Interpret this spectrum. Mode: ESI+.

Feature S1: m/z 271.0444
1) 123.0435[4] = C7H7O2+ loss of C4H4O6
2) 137.0595[100] = C8H9O2+ loss of C3H2O6
3) 147.0434[3]
4) 153.0183[14] = C7H5O4+ loss of C4H6O4
5) 161.0595[3]
6) 163.0384[3]
7) 207.0286[40] = C10H7O5+ loss of CH2O2 + H2O
8) 224.9473[4]
Assignment: Formula only (level 4): C11H10O8, [M+H]+. Eluted at 2.6 min.

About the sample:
The study covers: Aspergillaceae sp., Meruliaceae sp.
MS platform: Q Exactive Plus
Material: unwetted wood shavings
Extract: 50/50 methanol/water
Data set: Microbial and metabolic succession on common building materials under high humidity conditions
